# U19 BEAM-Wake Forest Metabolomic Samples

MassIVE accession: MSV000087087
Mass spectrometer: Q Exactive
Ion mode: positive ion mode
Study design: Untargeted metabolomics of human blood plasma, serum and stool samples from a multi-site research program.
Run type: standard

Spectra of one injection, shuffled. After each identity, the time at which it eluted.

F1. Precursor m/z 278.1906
55.9349 3
64.9778 7
80.9482 4
84.0810 4 C5H10N+
90.9767 11
91.0543 33 C7H7+
105.0701 30 C8H9+
105.0958 3
117.0701 23 C9H9+
124.0873 5
148.9063 4
149.0237 8
155.0858 9 C12H11+
156.0115 5
171.9587 3
183.9122 6
191.0860 12 C15H11+ loss of C5H13N
201.0472 5
204.0439 12
205.1015 5 C16H13+ loss of C4H11N
213.9230 20
218.1097 4 C17H14+•
219.0572 9
233.1327 34 C18H17+ loss of C2H7N
234.1352 8
236.9385 4
255.8805 6
278.1905 100 C20H24N+ precursor
What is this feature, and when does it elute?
Composition C20H24N+; not identified further. Likely class: Dibenzocycloheptenes. Estimated probability 1.00. tR 4.3 min.

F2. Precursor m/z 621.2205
62.0437 3
63.9060 4
64.9778 10
112.0178 5
126.0875 4
131.8867 4
138.8984 5
208.1631 4
291.2779 4
301.7364 4
310.1268 5 C13H21NNaO6+
320.7705 5
322.1051 100 C17H17NNaO4+
323.1088 13
458.3614 5
460.4792 5
What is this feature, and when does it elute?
Ion C34H34N2NaO8+, likely [2M+Na]+ of C17H17NO4; structure open. Another ion of the same compound would help confirm this. Estimated probability 0.93. tR 4.3 min.

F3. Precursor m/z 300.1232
268.0969 100 C16H14NO3+ loss of CH4O
269.1003 18
286.1074 12 C16H16NO4+ loss of CH2
Annotation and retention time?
Ion C17H18NO4+, likely [M+H]+ of C17H17NO4; structure open. Likely class: Coumarins and derivatives. Estimated probability 0.98. tR 4.3 min.
Candidates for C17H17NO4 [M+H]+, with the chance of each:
  COC(=O)c1cc2cc3c4c(c2oc1=O)CCCN4CCC3 (in silico) (0.20)
  other (0.80)

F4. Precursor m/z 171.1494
55.0549 5 C4H7+
72.0448 8 C3H6NO+ loss of C6H13N
72.0812 6 C4H10N+ loss of C5H9NO
83.0857 3
86.0967 4 C5H12N+ loss of C4H7NO
89.0710 18 C3H9N2O+ loss of C6H10
89.9399 11
100.1121 100 C6H14N+ loss of C3H5NO
101.1158 5
107.9508 8
111.0809 4
125.0966 4
125.9614 4
128.1440 6 C8H18N+ loss of HNCO
130.9668 37
142.1472 3
145.0974 4
148.9772 38
150.0144 4
171.1494 18 C9H19N2O+ precursor
What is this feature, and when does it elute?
Ion C9H19N2O+, likely [M+H]+ of C9H18N2O; structure open. Estimated probability 0.90. tR 5.9 min.
Candidates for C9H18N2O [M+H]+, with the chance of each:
  2-amino-N-cyclohexylpropanamide, CC(N)C(=O)NC1CCCCC1 (0.12)
  1-Cyclohexyl-3-ethylurea, CCNC(=O)NC1CCCCC1 (0.11)
  other (0.77)

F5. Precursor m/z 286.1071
268.0970 100 C16H14NO3+ loss of H2O
269.1004 17
286.1076 31 C16H16NO4+ precursor
Which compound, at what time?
Composition C16H16NO4+; not identified further. Likely class: Coumarins and derivatives. Estimated probability 0.98. tR 4.6 min.

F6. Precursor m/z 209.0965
84.9599 5
91.0542 3
103.0543 67 C8H7+
104.0576 6
117.9597 5
131.0495 100 C9H7O+ loss of C6H6
132.0528 12
139.1233 8
146.0305 3
167.1544 8
209.0965 77 C15H13O+ precursor
Annotation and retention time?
Ion C15H13O+, likely [M+H]+ of C15H12O; structure open. Estimated probability 0.93. tR 5.1 min.
Candidates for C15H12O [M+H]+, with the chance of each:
  Chalcone, O=C(C=Cc1ccccc1)c1ccccc1 (0.12)
  O=C1CC(c2ccccc2)c2ccccc21 (0.12)
  3,3-diphenylprop-1-en-1-one, O=C=CC(c1ccccc1)c1ccccc1 (0.05)
  other (0.71)

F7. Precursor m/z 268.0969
184.1125 3 C13H14N+ loss of C3O3
212.1073 10 C14H14NO+ loss of C2O2
213.1107 1
240.1019 1 C15H14NO2+ loss of CO
268.0969 100 C16H14NO3+ precursor
What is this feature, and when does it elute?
Composition C16H14NO3+; not identified further. Likely class: Coumarins and derivatives. Estimated probability 0.99. tR 4.3 min.
Candidates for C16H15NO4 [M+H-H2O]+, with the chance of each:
  Coumarin 343, O=C(O)c1cc2cc3c4c(c2oc1=O)CCCN4CCC3 (0.30)
  other (0.70)
